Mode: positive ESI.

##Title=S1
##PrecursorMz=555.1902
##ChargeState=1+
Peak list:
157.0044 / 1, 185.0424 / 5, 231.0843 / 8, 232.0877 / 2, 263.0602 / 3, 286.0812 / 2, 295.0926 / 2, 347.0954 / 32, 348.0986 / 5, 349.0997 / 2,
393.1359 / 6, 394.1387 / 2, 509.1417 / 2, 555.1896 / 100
Likely formula C20H36O16 ([M+Na]+, ion C20H36NaO16+). Retention 0.4 min.
Annotated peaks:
  185.0424 C6H10NaO5+
  231.0843 C8H16NaO6+
  263.0602 C6H15O11+
  347.0954 C12H20NaO10+
  393.1359 C14H26NaO11+
  555.1896 precursor

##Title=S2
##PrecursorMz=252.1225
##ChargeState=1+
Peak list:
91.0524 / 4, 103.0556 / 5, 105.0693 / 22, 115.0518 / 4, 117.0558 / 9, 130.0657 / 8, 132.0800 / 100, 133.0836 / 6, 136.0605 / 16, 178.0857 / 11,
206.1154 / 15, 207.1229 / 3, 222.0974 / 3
Likely formula C13H17NO4 ([M+H]+, ion C13H18NO4+). Class: Carboxylic acids and derivatives. Retention 2.3 min.
Annotated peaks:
  105.0693 C8H9+
  130.0657 C9H8N+
  132.0800 C9H10N+
  136.0605 C4H10NO4+
  178.0857 C10H12NO2+ loss of C3H6O2
Possible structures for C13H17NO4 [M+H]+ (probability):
  2-[(2-ethoxy-2-oxoethyl)amino]-3-phenylpropanoic acid, CCOC(=O)CNC(Cc1ccccc1)C(=O)O, p=21%
  not listed, p=79%

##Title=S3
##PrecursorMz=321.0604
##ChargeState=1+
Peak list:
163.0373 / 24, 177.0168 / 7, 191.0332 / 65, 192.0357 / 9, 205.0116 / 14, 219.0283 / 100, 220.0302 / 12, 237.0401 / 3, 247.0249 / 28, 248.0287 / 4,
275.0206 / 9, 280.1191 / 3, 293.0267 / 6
Likely formula C15H12O8 ([M+H]+, ion C15H13O8+). Retention 3.8 min.
Annotated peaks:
  177.0168 C9H5O4+
  191.0332 C10H7O4+
  219.0283 C11H7O5+
  293.0267 C13H9O8+ loss of C2H4
Possible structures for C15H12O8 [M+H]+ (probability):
  CCOC(=O)C1CC(=O)c2oc(=O)c3cc(O)c(O)c(O)c3c21, p=26%
  CCOC(=O)C1Cc2c(oc(=O)c3cc(O)c(O)c(O)c23)C1=O, p=16%
  CCOC(=O)Cc1c2c3c(cc(O)c(O)c3oc1=O)C(=O)OC2, p=16%
  not listed, p=42%

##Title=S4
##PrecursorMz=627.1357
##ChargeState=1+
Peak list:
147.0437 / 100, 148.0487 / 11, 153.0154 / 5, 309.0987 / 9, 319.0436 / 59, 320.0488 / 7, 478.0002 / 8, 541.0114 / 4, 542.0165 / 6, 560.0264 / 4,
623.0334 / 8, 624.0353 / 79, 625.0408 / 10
Likely formula C30H26O15 ([M+H]+, ion C30H27O15+). Retention 4.3 min.
Annotated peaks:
  147.0437 C9H7O2+
  319.0436 C15H11O8+
Possible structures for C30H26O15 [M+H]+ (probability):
  O=C(C=Cc1ccc(O)cc1)OCC1OC(Oc2cc3oc(-c4ccc(O)c(O)c4)c(O)c(=O)c3c(O)c2O)C(O)C(O)C1O, p=6%
  O=C(C=Cc1ccc(O)cc1)OCC1OC(Oc2cc(-c3oc4cc(O)cc(O)c4c(=O)c3O)cc(O)c2O)C(O)C(O)C1O, p=4%
  not listed, p=90%

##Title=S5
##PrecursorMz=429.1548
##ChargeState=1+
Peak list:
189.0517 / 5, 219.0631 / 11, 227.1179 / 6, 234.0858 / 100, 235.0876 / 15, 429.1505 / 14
Likely formula C21H26O8 ([M+Na]+, ion C21H26NaO8+). Retention 4.3 min.
Annotated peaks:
  189.0517 C9H10NaO3+
  219.0631 C10H12NaO4+
  234.0858 C11H15NaO4+•
  429.1505 precursor

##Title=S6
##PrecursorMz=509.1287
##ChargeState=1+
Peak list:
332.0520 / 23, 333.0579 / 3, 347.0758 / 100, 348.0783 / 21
Likely formula C23H24O13 ([M+H]+, ion C23H25O13+). Retention 4.5 min.
Annotated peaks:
  332.0520 C16H12O8+•
  347.0758 C17H15O8+

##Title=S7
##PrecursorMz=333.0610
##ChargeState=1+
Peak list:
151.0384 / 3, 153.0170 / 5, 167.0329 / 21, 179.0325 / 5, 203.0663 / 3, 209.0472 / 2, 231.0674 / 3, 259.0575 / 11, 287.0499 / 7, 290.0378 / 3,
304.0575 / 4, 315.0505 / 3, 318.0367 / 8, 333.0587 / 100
The ion is C16H13O8+. Retention 4.9 min.
Annotated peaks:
  151.0384 C8H7O3+
  153.0170 C7H5O4+
  167.0329 C8H7O4+
  179.0325 C9H7O4+
  304.0575 C15H12O7+•
  315.0505 C16H11O7+ loss of H2O
  318.0367 C15H10O8+•
  333.0587 precursor

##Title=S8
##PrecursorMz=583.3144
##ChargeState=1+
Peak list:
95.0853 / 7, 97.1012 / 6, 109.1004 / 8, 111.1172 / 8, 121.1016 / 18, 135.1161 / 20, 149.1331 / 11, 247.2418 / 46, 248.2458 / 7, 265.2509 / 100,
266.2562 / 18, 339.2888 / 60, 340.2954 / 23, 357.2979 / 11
Likely formula C27H50O11S ([M+H]+, ion C27H51O11S+). Retention 7.1 min.
Annotated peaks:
  95.0853 C7H11+
  97.1012 C7H13+
  109.1004 C8H13+
  111.1172 C8H15+
  121.1016 C9H13+
  135.1161 C10H15+
  149.1331 C11H17+
  247.2418 C18H31+
  265.2509 C18H33O+
  339.2888 C21H39O3+
  357.2979 C21H41O4+

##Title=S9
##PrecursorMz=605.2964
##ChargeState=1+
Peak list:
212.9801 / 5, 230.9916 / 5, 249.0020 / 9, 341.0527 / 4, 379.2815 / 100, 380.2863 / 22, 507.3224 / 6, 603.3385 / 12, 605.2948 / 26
Likely formula C27H50O11S ([M+Na]+, ion C27H50NaO11S+). Retention 7.1 min.

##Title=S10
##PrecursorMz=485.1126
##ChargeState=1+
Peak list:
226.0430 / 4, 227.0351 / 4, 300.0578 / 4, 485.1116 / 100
The ion is C23H21F3N2NaO3S+. Another ion of the same compound would help confirm this. Retention 8.3 min.
Annotated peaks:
  226.0430 C12H7F2NNa+
  227.0351 C8H10F3O2S+
  300.0578 C18H9F2NNa+
  485.1116 precursor

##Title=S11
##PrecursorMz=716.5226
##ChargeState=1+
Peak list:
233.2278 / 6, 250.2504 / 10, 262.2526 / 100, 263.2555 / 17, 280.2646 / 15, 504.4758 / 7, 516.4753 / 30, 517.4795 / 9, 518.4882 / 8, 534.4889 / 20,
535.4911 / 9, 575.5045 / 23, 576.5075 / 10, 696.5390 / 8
Likely formula C39H74NO8P ([M+H]+, ion C39H75NO8P+). Class: Glycerophospholipids. Retention 9.9 min.
Annotated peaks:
  262.2526 C18H32N+
  280.2646 C18H34NO+
  504.4758 C33H62NO2+
  516.4753 C34H62NO2+
  534.4889 C34H64NO3+
  575.5045 C37H67O4+

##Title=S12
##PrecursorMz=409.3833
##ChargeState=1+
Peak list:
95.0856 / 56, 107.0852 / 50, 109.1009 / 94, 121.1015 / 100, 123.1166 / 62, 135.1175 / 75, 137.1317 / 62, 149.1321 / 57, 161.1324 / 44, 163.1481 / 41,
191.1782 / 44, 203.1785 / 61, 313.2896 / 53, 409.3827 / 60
The ion is C30H49+. Retention 10.9 min.
Annotated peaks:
  95.0856 C7H11+
  107.0852 C8H11+
  109.1009 C8H13+
  121.1015 C9H13+
  123.1166 C9H15+
  135.1175 C10H15+
  137.1317 C10H17+
  149.1321 C11H17+
  161.1324 C12H17+
  163.1481 C12H19+
  191.1782 C14H23+
  203.1785 C15H23+
  313.2896 C23H37+ loss of C7H12
  409.3827 precursor

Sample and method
Source given for the study: food metagenome
Mass spectrometer: maXis
Sample: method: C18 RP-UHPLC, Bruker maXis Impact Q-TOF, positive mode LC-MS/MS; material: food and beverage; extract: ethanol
Study: Global Foodomics dataset 3500
Keywords: food
